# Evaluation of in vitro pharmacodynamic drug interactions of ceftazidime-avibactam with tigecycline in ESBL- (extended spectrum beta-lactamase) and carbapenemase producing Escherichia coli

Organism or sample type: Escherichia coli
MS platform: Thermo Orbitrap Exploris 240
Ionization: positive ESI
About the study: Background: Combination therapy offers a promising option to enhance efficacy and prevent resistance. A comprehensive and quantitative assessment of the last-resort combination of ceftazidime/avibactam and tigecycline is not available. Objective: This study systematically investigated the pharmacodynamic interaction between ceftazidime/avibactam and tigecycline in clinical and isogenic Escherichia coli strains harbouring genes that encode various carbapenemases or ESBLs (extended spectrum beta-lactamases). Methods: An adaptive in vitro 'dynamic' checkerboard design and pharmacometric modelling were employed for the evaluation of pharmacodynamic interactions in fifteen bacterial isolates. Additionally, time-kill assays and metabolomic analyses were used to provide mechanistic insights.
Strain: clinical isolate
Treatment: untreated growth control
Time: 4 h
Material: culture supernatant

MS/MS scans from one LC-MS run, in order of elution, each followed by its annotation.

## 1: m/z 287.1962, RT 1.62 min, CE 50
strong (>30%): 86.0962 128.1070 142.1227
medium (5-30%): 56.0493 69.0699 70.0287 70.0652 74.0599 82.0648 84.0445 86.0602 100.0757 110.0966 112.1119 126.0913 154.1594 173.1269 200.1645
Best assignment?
Composition C14H27N2O4+; not identified further. Class: Carboxylic acids and derivatives. (p = 0.95).
Fragment ions: 56.0493: C3H6N+; 69.0699: C5H9+; 70.0287: C3H4NO+; 70.0652: C4H8N+; 74.0599: C3H8NO+; 82.0648: C5H8N+; 84.0445: C4H6NO+; 86.0602: C4H8NO+; 86.0962: C5H12N+; 100.0757: C5H10NO+ (C9H17NO3 lost); 110.0966: C7H12N+ (C7H15NO4 lost); 112.1119: C7H14N+ (C7H13NO4 lost); 126.0913: C7H12NO+ (C7H15NO3 lost); 128.1070: C7H14NO+ (C7H13NO3 lost); 142.1227: C8H16NO+ (C6H11NO3 lost); 154.1594: C10H20N+ (C4H7NO4 lost); 200.1645: C11H22NO2+ (C3H5NO2 lost)

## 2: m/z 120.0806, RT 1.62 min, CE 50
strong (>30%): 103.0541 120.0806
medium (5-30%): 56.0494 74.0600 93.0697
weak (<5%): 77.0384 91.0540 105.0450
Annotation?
Composition C8H10N+; not identified further. Possibly formed in the source. (p = 1.00).
Fragment ions: 56.0494: C3H6N+ (C5H4 lost); 77.0384: C6H5+ (C2H5N lost); 91.0540: C7H7+ (CH3N lost); 93.0697: C7H9+ (HCN lost); 103.0541: C8H7+ (NH3 lost); 120.0806: C8H10N+ (precursor)

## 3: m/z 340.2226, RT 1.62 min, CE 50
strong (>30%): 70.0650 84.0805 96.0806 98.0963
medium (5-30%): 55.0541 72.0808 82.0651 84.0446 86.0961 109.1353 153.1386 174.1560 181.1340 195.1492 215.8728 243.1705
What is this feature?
C17H30N3O4+; most likely C17H29N3O4 as [M+H]+. No structure assigned. (p = 0.87).
Fragment ions: 55.0541: C4H7+; 70.0650: C4H8N+; 72.0808: C4H10N+; 82.0651: C5H8N+; 84.0446: C4H6NO+; 84.0805: C5H10N+; 86.0961: C5H12N+; 96.0806: C6H10N+; 98.0963: C6H12N+; 153.1386: C9H17N2+ (C8H13NO4 lost); 181.1340: C10H17N2O+ (C7H13NO3 lost); 195.1492: C11H19N2O+ (C6H11NO3 lost); 243.1705: C12H23N2O3+ (C5H7NO lost)

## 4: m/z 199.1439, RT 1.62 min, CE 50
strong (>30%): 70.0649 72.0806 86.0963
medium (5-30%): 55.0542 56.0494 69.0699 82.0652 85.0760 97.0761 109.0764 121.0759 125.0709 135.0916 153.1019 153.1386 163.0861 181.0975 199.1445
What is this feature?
Composition C10H19N2O2+; not identified further. (p = 1.00).
Fragment ions: 55.0542: C4H7+ (C6H12N2O2 lost); 56.0494: C3H6N+ (C7H13NO2 lost); 69.0699: C5H9+ (C5H10N2O2 lost); 70.0649: C4H8N+ (C6H11NO2 lost); 72.0806: C4H10N+ (C6H9NO2 lost); 82.0652: C5H8N+ (C5H11NO2 lost); 85.0760: C4H9N2+ (C6H10O2 lost); 86.0963: C5H12N+ (C5H7NO2 lost); 97.0761: C5H9N2+ (C5H10O2 lost); 109.0764: C6H9N2+ (C4H10O2 lost); 121.0759: C7H9N2+ (C3H10O2 lost); 125.0709: C6H9N2O+ (C4H10O lost); 135.0916: C8H11N2+ (C2H8O2 lost); 153.1019: C8H13N2O+ (C2H6O lost); 153.1386: C9H17N2+ (CH2O2 lost); 199.1445: C10H19N2O2+ (precursor)
Structure candidates for C10H18N2O2 [M+H]+, most likely first: 3,6-Diisopropylpiperazine-2,5-dione, CC(C)C1NC(=O)C(C(C)C)NC1=O: 22%; 3-propan-2-yl-6-propylpiperazine-2,5-dione, CCCC1NC(=O)C(C(C)C)NC1=O: 14%; something else: 64%

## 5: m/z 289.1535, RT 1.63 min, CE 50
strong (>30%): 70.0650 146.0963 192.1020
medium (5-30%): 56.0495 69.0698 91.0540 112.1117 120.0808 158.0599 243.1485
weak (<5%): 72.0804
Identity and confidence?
C16H21N2O3+; most likely C16H20N2O3 as [M+H]+. No structure assigned. Class: Carboxylic acids and derivatives. (p = 0.92).
Fragment ions: 56.0495: C3H6N+; 69.0698: C5H9+; 70.0650: C4H8N+; 72.0804: C4H10N+; 91.0540: C7H7+ (C9H14N2O3 lost); 112.1117: C7H14N+ (C9H7NO3 lost); 120.0808: C8H10N+ (C8H11NO3 lost); 146.0963: C10H12N+ (C6H9NO3 lost); 158.0599: C10H8NO+ (C6H13NO2 lost); 192.1020: C11H14NO2+ (C5H7NO lost); 243.1485: C15H19N2O+ (CH2O2 lost)

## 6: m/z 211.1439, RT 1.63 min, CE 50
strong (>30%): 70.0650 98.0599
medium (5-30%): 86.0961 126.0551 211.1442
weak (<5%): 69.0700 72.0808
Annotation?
Composition C11H19N2O2+; not identified further. Class: Carboxylic acids and derivatives. (p = 1.00).
Fragment ions: 69.0700: C5H9+ (C6H10N2O2 lost); 70.0650: C4H8N+ (C7H11NO2 lost); 72.0808: C4H10N+ (C7H9NO2 lost); 86.0961: C5H12N+ (C6H7NO2 lost); 98.0599: C5H8NO+ (C6H11NO lost); 126.0551: C6H8NO2+ (C5H11N lost); 211.1442: C11H19N2O2+ (precursor)

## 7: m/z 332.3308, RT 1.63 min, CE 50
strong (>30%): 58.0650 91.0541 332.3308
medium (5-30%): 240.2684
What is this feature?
[M]+ of C23H42N: Benzyl-dimethyl-tetradecylammonium, CCCCCCCCCCCCCC[N+](C)(C)Cc1ccccc1, or an isomer much like it. Class: Benzene and substituted derivatives. (p = 0.96).
Fragment ions: 58.0650: C3H8N+; 91.0541: C7H7+; 240.2684: C16H34N+ (C7H8 lost); 332.3308: C23H42N+ (precursor)
Structure candidates for C23H42N [M]+, most likely first: Benzyl-dimethyl-tetradecylammonium, CCCCCCCCCCCCCC[N+](C)(C)Cc1ccccc1: 96%; something else: 4%

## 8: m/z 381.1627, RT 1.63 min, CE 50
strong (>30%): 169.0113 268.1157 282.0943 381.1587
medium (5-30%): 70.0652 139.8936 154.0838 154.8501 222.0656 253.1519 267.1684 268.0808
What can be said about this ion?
Not annotated.

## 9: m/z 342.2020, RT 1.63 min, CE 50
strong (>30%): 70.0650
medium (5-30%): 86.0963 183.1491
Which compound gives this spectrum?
C16H28N3O5+; most likely C16H27N3O5 as [M+H]+. No structure assigned. (p = 0.98).
Fragment ions: 70.0650: C4H8N+; 86.0963: C5H12N+; 183.1491: C10H19N2O+ (C6H9NO4 lost)

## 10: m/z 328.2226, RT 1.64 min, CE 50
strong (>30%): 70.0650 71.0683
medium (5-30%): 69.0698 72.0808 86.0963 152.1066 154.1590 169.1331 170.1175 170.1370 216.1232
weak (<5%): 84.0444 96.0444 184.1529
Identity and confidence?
C16H30N3O4+; most likely C16H29N3O4 as [M+H]+. No structure assigned. Class: Carboxylic acids and derivatives. (p = 0.98).
Fragment ions: 69.0698: C5H9+; 70.0650: C4H8N+; 72.0808: C4H10N+; 84.0444: C4H6NO+; 86.0963: C5H12N+; 96.0444: C5H6NO+; 152.1066: C9H14NO+ (C7H16N2O3 lost); 154.1590: C10H20N+ (C6H10N2O4 lost); 169.1331: C9H17N2O+ (C7H13NO3 lost); 170.1175: C9H16NO2+ (C7H14N2O2 lost); 216.1232: C10H18NO4+ (C6H12N2 lost)

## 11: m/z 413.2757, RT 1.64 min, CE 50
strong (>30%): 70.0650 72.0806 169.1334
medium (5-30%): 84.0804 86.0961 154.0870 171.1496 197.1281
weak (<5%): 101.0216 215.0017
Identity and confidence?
C20H37N4O5+; most likely C20H36N4O5 as [M+H]+. No structure assigned. Class: Polypeptides. (p = 0.99).
Fragment ions: 70.0650: C4H8N+; 72.0806: C4H10N+; 84.0804: C5H10N+; 86.0961: C5H12N+; 154.0870: C8H12NO2+; 169.1334: C9H17N2O+; 171.1496: C9H19N2O+; 197.1281: C10H17N2O2+
Structure candidates for C20H36N4O5 [M+H]+, most likely first: CC(C)C(NC(=O)C(NC(=O)C(NC(=O)C1CCCN1)C(C)C)C(C)C)C(=O)O (in silico): 20%; something else: 80%

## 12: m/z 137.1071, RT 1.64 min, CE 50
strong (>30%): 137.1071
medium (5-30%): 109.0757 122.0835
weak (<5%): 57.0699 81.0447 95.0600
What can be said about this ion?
Composition C8H13N2+; not identified further. (p = 1.00).
Fragment ions: 57.0699: C4H9+ (C4H4N2 lost); 81.0447: C4H5N2+ (C4H8 lost); 95.0600: C5H7N2+ (C3H6 lost); 109.0757: C6H9N2+ (C2H4 lost); 122.0835: C7H10N2+•; 137.1071: C8H13N2+ (precursor)

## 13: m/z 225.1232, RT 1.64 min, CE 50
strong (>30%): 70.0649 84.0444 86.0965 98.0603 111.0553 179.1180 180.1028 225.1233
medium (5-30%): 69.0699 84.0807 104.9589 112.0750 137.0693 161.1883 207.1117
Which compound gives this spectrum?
Composition C11H17N2O3+; not identified further. Class: Carboxylic acids and derivatives. (p = 0.99).
Fragment ions: 69.0699: C5H9+ (C6H8N2O3 lost); 70.0649: C4H8N+ (C7H9NO3 lost); 84.0444: C4H6NO+ (C7H11NO2 lost); 84.0807: C5H10N+ (C6H7NO3 lost); 86.0965: C5H12N+ (C6H5NO3 lost); 98.0603: C5H8NO+ (C6H9NO2 lost); 111.0553: C5H7N2O+ (C6H10O2 lost); 112.0750: C6H10NO+ (C5H7NO2 lost); 179.1180: C10H15N2O+ (CH2O2 lost); 207.1117: C11H15N2O2+ (H2O lost); 225.1233: C11H17N2O3+ (precursor)

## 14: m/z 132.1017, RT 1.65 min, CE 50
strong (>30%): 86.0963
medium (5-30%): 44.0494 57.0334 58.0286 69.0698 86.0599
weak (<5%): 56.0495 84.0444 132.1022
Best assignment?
[M+H]+ of C6H13NO2. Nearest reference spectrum Leucine, CC(C)CC(N)C(=O)O; the fit is partial, so an isomer is as likely. Alternative with the same formula: Norleucine (CCCCC(N)C(=O)O). (Carboxylic acids and derivatives).
Fragment ions: 44.0494: C2H6N+ (C4H8O2 lost); 69.0698: C5H9+ (CH5NO2 lost); 86.0963: C5H12N+ (CH2O2 lost); 132.1022: C6H14NO2+ (precursor)

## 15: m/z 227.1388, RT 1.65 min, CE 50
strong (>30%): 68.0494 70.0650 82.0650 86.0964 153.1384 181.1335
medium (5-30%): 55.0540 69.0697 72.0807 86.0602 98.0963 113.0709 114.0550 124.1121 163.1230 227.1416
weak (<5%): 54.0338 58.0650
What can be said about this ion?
C11H19N2O3+; most likely C11H18N2O3 as [M+H]+. No structure assigned. Class: Carboxylic acids and derivatives. (p = 0.94).
Fragment ions: 54.0338: C3H4N+ (C8H15NO3 lost); 55.0540: C4H7+ (C7H12N2O3 lost); 58.0650: C3H8N+ (C8H11NO3 lost); 68.0494: C4H6N+ (C7H13NO3 lost); 69.0697: C5H9+ (C6H10N2O3 lost); 70.0650: C4H8N+ (C7H11NO3 lost); 72.0807: C4H10N+ (C7H9NO3 lost); 82.0650: C5H8N+ (C6H11NO3 lost); 86.0602: C4H8NO+ (C7H11NO2 lost); 86.0964: C5H12N+ (C6H7NO3 lost); 98.0963: C6H12N+ (C5H7NO3 lost); 113.0709: C5H9N2O+ (C6H10O2 lost); 114.0550: C5H8NO2+ (C6H11NO lost); 124.1121: C8H14N+ (C3H5NO3 lost); 153.1384: C9H17N2+ (C2H2O3 lost); 163.1230: C10H15N2+ (CH2O2 + H2O lost); 181.1335: C10H17N2O+ (CH2O2 lost)
Structure candidates for C11H18N2O3 [M+H]+, most likely first: cyclo(L-Leu-L-4-Hyp), CC(C)CC1NC(=O)C2CC(O)CN2C1=O: 12%; CC(C)CC1NC(=O)C2C(O)CCN2C1=O: 10%; CCC(C)C1NC(=O)C2C(O)CCN2C1=O: 7%; CCC(C)C1NC(=O)C2CCC(O)N2C1=O: 4%; Staphyloamide A, CCC(C)C1NC(=O)C2(O)CCCN2C1=O: 4%; something else: 63%

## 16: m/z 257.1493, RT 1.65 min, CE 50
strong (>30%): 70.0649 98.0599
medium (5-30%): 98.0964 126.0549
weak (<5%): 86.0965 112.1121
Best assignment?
Composition C12H21N2O4+; not identified further. Class: Carboxylic acids and derivatives. (p = 0.90).
Fragment ions: 70.0649: C4H8N+ (C8H13NO4 lost); 86.0965: C5H12N+ (C7H9NO4 lost); 98.0599: C5H8NO+ (C7H13NO3 lost); 98.0964: C6H12N+ (C6H9NO4 lost); 112.1121: C7H14N+ (C5H7NO4 lost); 126.0549: C6H8NO2+ (C6H13NO2 lost)

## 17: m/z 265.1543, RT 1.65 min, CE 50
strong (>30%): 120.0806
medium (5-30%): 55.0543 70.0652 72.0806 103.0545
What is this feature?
Composition C14H21N2O3+; not identified further. Class: Carboxylic acids and derivatives. Possibly formed in the source. (p = 1.00).
Fragment ions: 55.0543: C4H7+; 70.0652: C4H8N+ (C10H13NO3 lost); 72.0806: C4H10N+ (C10H11NO3 lost); 103.0545: C8H7+ (C6H14N2O3 lost); 120.0806: C8H10N+ (C6H11NO3 lost)

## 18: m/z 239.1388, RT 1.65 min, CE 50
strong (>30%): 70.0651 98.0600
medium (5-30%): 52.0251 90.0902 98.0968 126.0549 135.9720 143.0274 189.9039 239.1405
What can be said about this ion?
Composition C12H19N2O3+; not identified further. Possibly formed in the source. (p = 0.99).
Fragment ions: 70.0651: C4H8N+ (C8H11NO3 lost); 98.0600: C5H8NO+ (C7H11NO2 lost); 98.0968: C6H12N+ (C6H7NO3 lost); 126.0549: C6H8NO2+ (C6H11NO lost); 239.1405: C12H19N2O3+ (precursor)

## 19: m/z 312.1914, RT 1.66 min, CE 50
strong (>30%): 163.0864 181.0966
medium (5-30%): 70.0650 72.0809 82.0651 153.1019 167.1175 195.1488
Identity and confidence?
C15H26N3O4+; most likely C15H25N3O4 as [M+H]+. No structure assigned. (p = 0.73).
Fragment ions: 70.0650: C4H8N+; 72.0809: C4H10N+; 82.0651: C5H8N+; 153.1019: C8H13N2O+ (C7H13NO3 lost); 163.0864: C9H11N2O+ (C6H15NO3 lost); 167.1175: C9H15N2O+ (C6H11NO3 lost); 181.0966: C9H13N2O2+ (C6H13NO2 lost); 195.1488: C11H19N2O+ (C4H7NO3 lost)

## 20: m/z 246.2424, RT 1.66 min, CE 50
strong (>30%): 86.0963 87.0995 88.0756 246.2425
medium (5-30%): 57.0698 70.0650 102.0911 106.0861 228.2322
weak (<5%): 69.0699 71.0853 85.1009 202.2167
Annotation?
Composition C14H32NO2+; not identified further. Class: Fatty Acyls. (p = 1.00).
Fragment ions: 57.0698: C4H9+ (C10H23NO2 lost); 69.0699: C5H9+ (C9H23NO2 lost); 71.0853: C5H11+ (C9H21NO2 lost); 85.1009: C6H13+ (C8H19NO2 lost); 202.2167: C12H28NO+ (C2H4O lost); 228.2322: C14H30NO+ (H2O lost); 246.2425: C14H32NO2+ (precursor)

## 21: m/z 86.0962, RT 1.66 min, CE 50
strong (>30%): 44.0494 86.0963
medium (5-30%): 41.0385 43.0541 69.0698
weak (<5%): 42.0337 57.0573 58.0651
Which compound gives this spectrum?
Composition C5H12N+; not identified further. Possibly formed in the source. (p = 1.00).
Fragment ions: 41.0385: C3H5+ (C2H7N lost); 42.0337: C2H4N+ (C3H8 lost); 43.0541: C3H7+ (C2H5N lost); 44.0494: C2H6N+ (C3H6 lost); 58.0651: C3H8N+ (C2H4 lost); 69.0698: C5H9+ (NH3 lost); 86.0963: C5H12N+ (precursor)

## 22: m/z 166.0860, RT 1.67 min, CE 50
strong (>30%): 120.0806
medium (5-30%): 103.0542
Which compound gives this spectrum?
Level 2: Phenylalanine | C9H11NO2 | [M+H]+ | NC(Cc1ccccc1)C(=O)O. (Organic acids and derivatives > Carboxylic acids and derivatives).
Fragment ions: 103.0542: C8H7+ (CH5NO2 lost); 120.0806: C8H10N+ (CH2O2 lost)

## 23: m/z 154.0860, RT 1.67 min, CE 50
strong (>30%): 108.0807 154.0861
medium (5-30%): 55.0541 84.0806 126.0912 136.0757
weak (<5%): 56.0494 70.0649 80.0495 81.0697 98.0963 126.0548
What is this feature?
Composition C8H12NO2+; not identified further. (p = 1.00).
Fragment ions: 55.0541: C4H7+ (C4H5NO2 lost); 56.0494: C3H6N+ (C5H6O2 lost); 70.0649: C4H8N+ (C4H4O2 lost); 80.0495: C5H6N+ (C3H6O2 lost); 81.0697: C6H9+ (C2H3NO2 lost); 84.0806: C5H10N+ (C3H2O2 lost); 98.0963: C6H12N+ (C2O2 lost); 108.0807: C7H10N+ (CH2O2 lost); 126.0548: C6H8NO2+ (C2H4 lost); 126.0912: C7H12NO+ (CO lost); 136.0757: C8H10NO+ (H2O lost); 154.0861: C8H12NO2+ (precursor)
Structure candidates for C8H11NO2 [M+H]+, most likely first: 3-pyrrolidin-1-yl-2H-furan-5-one, O=C1C=C(N2CCCC2)CO1: 13%; something else: 87%

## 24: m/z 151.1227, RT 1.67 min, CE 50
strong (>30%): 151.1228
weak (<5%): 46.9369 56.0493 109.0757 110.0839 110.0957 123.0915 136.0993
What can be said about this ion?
Composition C9H15N2+; not identified further. (p = 0.99).
Fragment ions: 56.0493: C3H6N+ (C6H9N lost); 109.0757: C6H9N2+ (C3H6 lost); 110.0957: C7H12N+ (C2H3N lost); 123.0915: C7H11N2+ (C2H4 lost); 136.0993: C8H12N2+•; 151.1228: C9H15N2+ (precursor)

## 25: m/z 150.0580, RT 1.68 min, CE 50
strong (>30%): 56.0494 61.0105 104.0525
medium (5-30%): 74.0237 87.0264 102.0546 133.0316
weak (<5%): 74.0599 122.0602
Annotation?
[M+H]+, C5H11NO2S, CSCCC(N)C(=O)O, Methionine [level 2]. Class: Organic acids and derivatives > Carboxylic acids and derivatives.
Fragment ions: 56.0494: C3H6N+ (C2H6O2S lost); 61.0105: C2H5S+ (C3H7NO2 lost); 74.0237: C2H4NO2+ (C3H8S lost); 74.0599: C3H8NO+ (C2H4OS lost); 87.0264: C4H7S+ (CH5NO2 lost); 102.0546: C4H8NO2+ (CH4S lost); 104.0525: C4H10NS+ (CH2O2 lost); 133.0316: C5H9O2S+ (NH3 lost)

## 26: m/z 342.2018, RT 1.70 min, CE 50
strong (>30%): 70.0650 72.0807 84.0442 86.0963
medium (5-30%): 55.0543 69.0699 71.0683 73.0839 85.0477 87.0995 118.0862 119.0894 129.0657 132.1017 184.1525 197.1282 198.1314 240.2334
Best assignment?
Composition C16H28N3O5+; not identified further. (p = 0.94).
Fragment ions: 55.0543: C4H7+; 69.0699: C5H9+; 70.0650: C4H8N+; 72.0807: C4H10N+; 84.0442: C4H6NO+; 86.0963: C5H12N+; 118.0862: C5H12NO2+; 129.0657: C5H9N2O2+; 132.1017: C6H14NO2+; 197.1282: C10H17N2O2+ (C6H11NO3 lost)

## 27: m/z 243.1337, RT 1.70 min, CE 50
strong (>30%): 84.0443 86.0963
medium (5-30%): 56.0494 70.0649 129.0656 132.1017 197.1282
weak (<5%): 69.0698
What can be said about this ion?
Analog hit: Pro-ile | CCC(C)C(NC(=O)C1CCCN1)C(=O)O | [M+H]+ | delta +13.9793 | +O -H2. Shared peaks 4, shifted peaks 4. Likely C11H18N2O4, observed as [M+H]+. Reads as CH2 oxidized to a carbonyl. Treat the relationship as a lead only.
Fragment ions: 69.0698: C5H9+ (C6H10N2O4 lost); 70.0649: C4H8N+ (C7H11NO4 lost); 84.0443: C4H6NO+ (C7H13NO3 lost); 86.0963: C5H12N+ (C6H7NO4 lost); 132.1017: C6H14NO2+ (C5H5NO2 lost); 197.1282: C10H17N2O2+ (CH2O2 lost)

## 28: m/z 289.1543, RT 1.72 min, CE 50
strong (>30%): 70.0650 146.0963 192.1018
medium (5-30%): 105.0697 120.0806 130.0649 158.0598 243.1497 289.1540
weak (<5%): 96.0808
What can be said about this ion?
C16H21N2O3+; most likely C16H20N2O3 as [M+H]+. No structure assigned. Class: Carboxylic acids and derivatives. (p = 0.94).
Fragment ions: 70.0650: C4H8N+; 96.0808: C6H10N+ (C10H11NO3 lost); 105.0697: C8H9+ (C8H12N2O3 lost); 120.0806: C8H10N+ (C8H11NO3 lost); 130.0649: C9H8N+ (C7H13NO3 lost); 146.0963: C10H12N+ (C6H9NO3 lost); 158.0598: C10H8NO+ (C6H13NO2 lost); 192.1018: C11H14NO2+ (C5H7NO lost); 243.1497: C15H19N2O+ (CH2O2 lost); 289.1540: C16H21N2O3+ (precursor)

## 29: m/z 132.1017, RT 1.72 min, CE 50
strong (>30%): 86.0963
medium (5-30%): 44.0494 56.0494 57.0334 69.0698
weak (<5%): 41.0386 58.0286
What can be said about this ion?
Tentative: Leucine (C6H13NO2, [M+H]+), CC(C)CC(N)C(=O)O, or a close isomer. Alternative with the same formula: Norleucine (CCCCC(N)C(=O)O). Class: Organic acids and derivatives / Carboxylic acids and derivatives. Possibly an in-source product of 27.
Fragment ions: 41.0386: C3H5+ (C3H9NO2 lost); 44.0494: C2H6N+ (C4H8O2 lost); 69.0698: C5H9+ (CH5NO2 lost); 86.0963: C5H12N+ (CH2O2 lost)
